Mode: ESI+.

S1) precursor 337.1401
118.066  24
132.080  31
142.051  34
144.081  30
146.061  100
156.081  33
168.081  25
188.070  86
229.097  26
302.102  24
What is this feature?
C16H21N2O6+; most likely C16H20N2O6 as [M+H]+. No structure assigned. RT = 1.0 min.
Peak formulas, by exact mass: 118.066 C8H8N+; 132.080 C9H10N+; 144.081 C10H10N+; 146.061 C9H8NO+; 156.081 C11H10N+; 168.081 C12H10N+; 229.097 C13H13N2O2+; 302.102 C16H16NO5+
Structure candidates for C16H20N2O6 [M+H]+, most likely first: NC(Cc1cn(C2OCC(O)C(O)C2O)c2ccccc12)C(=O)O, p=0.11; NC(Cc1cn(C2OC(CO)C(O)C2O)c2ccccc12)C(=O)O (in silico), p=0.09; O=C(O)C1Cc2c([nH]c3ccccc23)C(C(O)C(O)C(O)CO)N1, p=0.08; NC(Cc1c(C2OCC(O)C(O)C2O)[nH]c2ccccc12)C(=O)O, p=0.07; something else, p=0.65

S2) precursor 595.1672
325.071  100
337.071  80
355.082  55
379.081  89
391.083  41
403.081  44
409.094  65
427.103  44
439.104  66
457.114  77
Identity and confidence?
Level 2: Vicenin 2 | C27H30O15 | [M+H]+ | c1(C2OC(CO)C(O)C(O)C2O)c(O)c(C2OC(CO)C(O)C(O)C2O)c2oc(-c3ccc(O)cc3)cc(=O)c2c1O The isomer 5,7-dihydroxy-3-(4-hydroxyphenyl)-6,8-bis[3,4,5-trihydroxy-6-(hydroxymethyl)oxan-2-yl]chromen-4-one (O=c1c(-c2ccc(O)cc2)coc2c(C3OC(CO)C(O)C(O)C3O)c(O)c(C3OC(CO)C(O)C(O)C3O)c(O)c12) fits about as well. RT = 2.9 min.
Peak formulas, by exact mass: 325.071 C18H13O6+; 337.071 C19H13O6+; 355.082 C19H15O7+; 427.103 C22H19O9+; 457.114 C23H21O10+

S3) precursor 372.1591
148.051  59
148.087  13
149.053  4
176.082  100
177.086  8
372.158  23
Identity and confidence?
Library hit: Trazodone; C19H22ClN5O; [M+H]+; n1(CCCN2CCN(c3cccc(Cl)c3)CC2)nc2ccccn2c1=O. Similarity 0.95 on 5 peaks. RT = 3.7 min.
Peak formulas, by exact mass: 148.051 C7H6N3O+ (piece *Cn1nc2ccccn2c1=O); 148.087 C8H10N3+; 176.082 C9H10N3O+ (piece *CCCn1nc2ccccn2c1=O); 372.158 C19H23ClN5O+ precursor

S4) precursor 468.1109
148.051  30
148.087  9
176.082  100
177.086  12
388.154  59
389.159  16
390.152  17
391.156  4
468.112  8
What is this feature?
C19H23ClN5O5S+; most likely C19H22ClN5O5S as [M+H]+. No structure assigned. Likely class: Diazinanes. RT = 2.8 min.
Peak formulas, by exact mass: 148.051 C7H6N3O+; 148.087 C8H10N3+; 176.082 C9H10N3O+; 388.154 C19H23ClN5O2+; 468.112 C19H23ClN5O5S+ precursor
Structure candidates for C19H22ClN5O5S [M+H]+, most likely first: O=c1n(CCCN2CCN(c3ccc(OS(=O)(=O)O)c(Cl)c3)CC2)nc2ccccn12 (in silico), p=0.14; O=c1n(CCCN2CCN(c3ccc(Cl)c(OS(=O)(=O)O)c3)CC2)nc2ccccn12 (in silico), p=0.08; something else, p=0.78

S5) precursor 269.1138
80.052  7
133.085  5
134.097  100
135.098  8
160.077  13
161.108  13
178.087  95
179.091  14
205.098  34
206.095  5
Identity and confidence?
C12H17N2O5+; most likely C12H16N2O5 as [M+H]+. No structure assigned. Likely class: Carboxylic acids and derivatives. RT = 1.7 min.
Peak formulas, by exact mass: 134.097 C9H12N+; 160.077 C10H10NO+; 161.108 C10H13N2+; 178.087 C10H12NO2+; 205.098 C11H13N2O2+
Structure candidates for C12H16N2O5 [M+H]+, most likely first: NC(CCCCn1c(C=O)ccc1C(=O)O)C(=O)O (in silico), p=0.19; something else, p=0.81

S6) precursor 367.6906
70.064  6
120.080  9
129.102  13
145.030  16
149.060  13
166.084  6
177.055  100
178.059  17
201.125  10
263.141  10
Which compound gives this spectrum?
Unknown. RT = 3.0 min

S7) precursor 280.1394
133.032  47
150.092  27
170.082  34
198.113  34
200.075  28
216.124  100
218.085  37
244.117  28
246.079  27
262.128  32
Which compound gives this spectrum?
C11H22NO7+; most likely C11H21NO7 as [M+H]+. No structure assigned. Likely class: Carboxylic acids and derivatives. RT = 0.3 min.
Peak formulas, by exact mass: 150.092 C9H12NO+; 170.082 C8H12NO3+; 198.113 C10H16NO3+; 216.124 C10H18NO4+; 244.117 C11H18NO5+; 262.128 C11H20NO6+
Structure candidates for C11H21NO7 [M+H]+, most likely first: CC(C)C(NC(C=O)C(O)C(O)C(O)CO)C(=O)O, p=0.18; CC(C)C(NCC(=O)C(O)C(O)C(O)CO)C(=O)O, p=0.13; N-(1-Deoxy-1-fructosyl)valine, CC(C)C(NCC1(O)OC(CO)C(O)C1O)C(=O)O, p=0.09; N-(1-deoxy-fructopyranos-1-yl)-valine betaine, CC(C)C(NCC1(O)OCC(O)C(O)C1O)C(=O)O, p=0.05; something else, p=0.55

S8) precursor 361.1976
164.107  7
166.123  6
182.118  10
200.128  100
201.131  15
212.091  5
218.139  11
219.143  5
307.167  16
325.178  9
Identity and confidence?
Ion formula C16H29N2O7+; adduct and structure open. RT = 1.4 min.
Peak formulas, by exact mass: 164.107 C10H14NO+; 166.123 C10H16NO+; 182.118 C10H16NO2+; 200.128 C10H18NO3+; 212.091 C10H14NO4+; 218.139 C10H20NO4+; 325.178 C16H25N2O5+

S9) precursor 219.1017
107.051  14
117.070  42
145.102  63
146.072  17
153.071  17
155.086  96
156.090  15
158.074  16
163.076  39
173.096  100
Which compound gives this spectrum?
C13H15O3+; most likely C13H14O3 as [M+H]+. No structure assigned. RT = 4.0 min.
Peak formulas, by exact mass: 117.070 C9H9+; 145.102 C11H13+; 146.072 C10H10O+•; 153.071 C12H9+; 155.086 C12H11+; 163.076 C10H11O2+; 173.096 C12H13O+
Structure candidates for C13H14O3 [M+H]+, most likely first: 2-(2-methyl-3-oxo-1,2-dihydroinden-5-yl)propanoic acid, CC1Cc2ccc(C(C)C(=O)O)cc2C1=O, p=0.13; something else, p=0.87

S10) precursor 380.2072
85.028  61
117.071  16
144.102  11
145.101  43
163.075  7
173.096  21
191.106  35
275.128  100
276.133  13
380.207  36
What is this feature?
C20H30NO6+; most likely C20H29NO6 as [M+H]+. No structure assigned. Likely class: Fatty Acyls. RT = 3.5 min.
Peak formulas, by exact mass: 85.028 C4H5O2+; 117.071 C9H9+; 144.102 C7H14NO2+; 145.101 C11H13+; 163.075 C10H11O2+; 173.096 C12H13O+; 191.106 C12H15O2+; 275.128 C16H19O4+; 380.207 C20H30NO6+ precursor
Structure candidates for C20H29NO6 [M+H]+, most likely first: CC(Cc1ccc(C(C)C(=O)O)cc1)C(=O)OC(CC(=O)[O-])C[N+](C)(C)C (in silico), p=0.12; CC(Cc1ccc(C(C)C(=O)OC(CC(=O)[O-])C[N+](C)(C)C)cc1)C(=O)O (in silico), p=0.06; something else, p=0.82

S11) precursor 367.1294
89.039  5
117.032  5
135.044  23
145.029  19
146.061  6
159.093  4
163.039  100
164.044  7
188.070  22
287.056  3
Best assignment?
[M+H]+, C20H18N2O5, O=C(C=Cc1ccc(O)c(O)c1)NC(Cc1c[nH]c2ccccc12)C(=O)O, N-Caffeoyltryptophan [level 2] A positional isomer or stereoisomer could give the same spectrum. Compound class: Carboxylic acids and derivatives. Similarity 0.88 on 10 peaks. RT = 3.9 min.
Peak formulas, by exact mass: 89.039 C7H5+; 135.044 C8H7O2+ (piece *C=Cc1ccc(O)c(O)c1); 145.029 C9H5O2+; 146.061 C9H8NO+; 159.093 C10H11N2+ tryptophan immonium; 163.039 C9H7O3+ caffeoyl acylium; 188.070 C11H10NO2+ (piece *C(Cc1c[nH]c2ccccc12)C(=O)O)

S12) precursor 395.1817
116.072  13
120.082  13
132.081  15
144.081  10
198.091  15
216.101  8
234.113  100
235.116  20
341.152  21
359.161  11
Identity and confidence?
C19H27N2O7+; most likely C19H26N2O7 as [M+H]+. No structure assigned. Likely class: Carboxylic acids and derivatives. RT = 2.7 min.
Peak formulas, by exact mass: 120.082 C8H10N+; 132.081 C9H10N+; 144.081 C10H10N+; 198.091 C13H12NO+; 234.113 C13H16NO3+; 359.161 C19H23N2O5+

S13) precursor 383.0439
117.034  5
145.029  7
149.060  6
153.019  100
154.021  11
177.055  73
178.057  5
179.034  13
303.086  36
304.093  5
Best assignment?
C16H15O9S+; most likely C16H14O9S as [M+H]+. No structure assigned. RT = 3.8 min.
Peak formulas, by exact mass: 117.034 C8H5O+; 145.029 C9H5O2+; 149.060 C9H9O2+; 153.019 C7H5O4+; 177.055 C10H9O3+; 179.034 C9H7O4+; 303.086 C16H15O6+
Structure candidates for C16H14O9S [M+H]+, most likely first: Hesperetin 7-sulfate, COc1ccc(C2CC(=O)c3c(O)cc(OS(=O)(=O)O)cc3O2)cc1O, p=0.09; COc1cc(C2CC(=O)c3c(O)cc(OS(=O)(=O)O)cc3O2)ccc1O, p=0.04; something else, p=0.87

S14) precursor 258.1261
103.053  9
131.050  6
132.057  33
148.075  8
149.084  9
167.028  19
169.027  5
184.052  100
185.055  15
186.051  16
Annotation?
C13H21ClNO2+; most likely C13H20ClNO2 as [M+H]+. No structure assigned. Likely class: Benzene and substituted derivatives. RT = 2.7 min.
Peak formulas, by exact mass: 103.053 C8H7+; 131.050 C9H7O+; 132.057 C6H11ClN+; 184.052 C9H11ClNO+
Structure candidates for C13H20ClNO2 [M+H]+, most likely first: CC(NC(C)(C)C)C(O)c1ccc(O)c(Cl)c1, p=0.21; something else, p=0.79

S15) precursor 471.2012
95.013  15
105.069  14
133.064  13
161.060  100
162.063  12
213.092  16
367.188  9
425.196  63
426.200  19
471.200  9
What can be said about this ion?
Formula C26H30O8, ion [M+H]+. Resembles Limonin (CC1(C)OC2CC(=O)OCC23C1CC(=O)C1(C)C3CCC2(C)C(c3ccoc3)OC(=O)C3OC321) but not peak for peak; possibly an isomer. (Lipids and lipid-like molecules / Prenol lipids). RT = 3.2 min.
Peak formulas, by exact mass: 95.013 C5H3O2+; 105.069 C8H9+; 133.064 C9H9O+; 161.060 C10H9O2+; 213.092 C14H13O2+; 425.196 C25H29O6+; 471.200 C26H31O8+ precursor

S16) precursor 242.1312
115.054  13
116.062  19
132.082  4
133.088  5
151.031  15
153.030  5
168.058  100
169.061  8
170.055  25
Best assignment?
C13H20ClNO, seen as [M+H]+; assigned to threo-Dihydrobupropion, CC(NC(C)(C)C)C(O)c1cccc(Cl)c1. Likely class: Benzene and substituted derivatives. RT = 3.5 min.
Peak formulas, by exact mass: 115.054 C9H7+; 116.062 C9H8+•; 168.058 C9H11ClN+
Structure candidates for C13H20ClNO [M+H]+, most likely first: threo-Dihydrobupropion, CC(NC(C)(C)C)C(O)c1cccc(Cl)c1, p=0.93; something else, p=0.07

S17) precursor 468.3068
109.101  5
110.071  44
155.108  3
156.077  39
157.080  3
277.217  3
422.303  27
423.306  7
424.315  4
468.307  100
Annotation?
C24H42N3O6+; most likely C24H41N3O6 as [M+H]+. No structure assigned. RT = 4.0 min.
Peak formulas, by exact mass: 109.101 C8H13+; 110.071 C5H8N3+; 155.108 C9H15O2+; 156.077 C6H10N3O2+; 277.217 C18H29O2+; 422.303 C23H40N3O4+; 468.307 C24H42N3O6+ precursor

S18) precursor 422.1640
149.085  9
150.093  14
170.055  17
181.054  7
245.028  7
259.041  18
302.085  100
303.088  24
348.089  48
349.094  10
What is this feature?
No confident match or formula. RT = 3.1 min

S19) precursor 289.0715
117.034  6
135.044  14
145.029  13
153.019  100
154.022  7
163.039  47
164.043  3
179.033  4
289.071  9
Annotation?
[M+H]+ of Eriodictyol (C15H12O6); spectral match. O=C1CC(c2ccc(O)c(O)c2)Oc2cc(O)cc(O)c21 The isomer O=C1c2cc(O)cc(O)c2OCC1c1ccc(O)c(O)c1 fits about as well. Belongs to Flavonoids. RT = 3.9 min.
Peak formulas, by exact mass: 117.034 C8H5O+; 135.044 C8H7O2+; 145.029 C9H5O2+; 153.019 C7H5O4+; 163.039 C9H7O3+; 289.071 C15H13O6+ precursor

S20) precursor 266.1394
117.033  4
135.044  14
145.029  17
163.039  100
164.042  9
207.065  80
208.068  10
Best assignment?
[M]+, C14H20NO4, C[N+](C)(C)CCOC(=O)C=Cc1ccc(O)c(O)c1, Caffeoylcholine [level 2]. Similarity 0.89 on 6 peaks. RT = 1.2 min.
Peak formulas, by exact mass: 117.033 C8H5O+; 135.044 C8H7O2+ (piece *C=Cc1ccc(O)c(O)c1); 145.029 C9H5O2+; 163.039 C9H7O3+ caffeoyl acylium; 207.065 C11H11O4+ (piece *CCOC(=O)C=Cc1ccc(O)c(O)c1)

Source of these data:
Sample origin: Homo sapiens
MS platform: maXis
Preparation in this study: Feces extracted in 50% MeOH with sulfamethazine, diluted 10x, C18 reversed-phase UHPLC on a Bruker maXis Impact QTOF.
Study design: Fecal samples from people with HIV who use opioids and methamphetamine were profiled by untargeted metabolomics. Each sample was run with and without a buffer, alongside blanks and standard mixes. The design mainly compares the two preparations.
Method: C18 RP-UHPLC, Bruker maXis Impact
Extract: 50% methanol
Treatment: no buffer
Material: feces
Clinical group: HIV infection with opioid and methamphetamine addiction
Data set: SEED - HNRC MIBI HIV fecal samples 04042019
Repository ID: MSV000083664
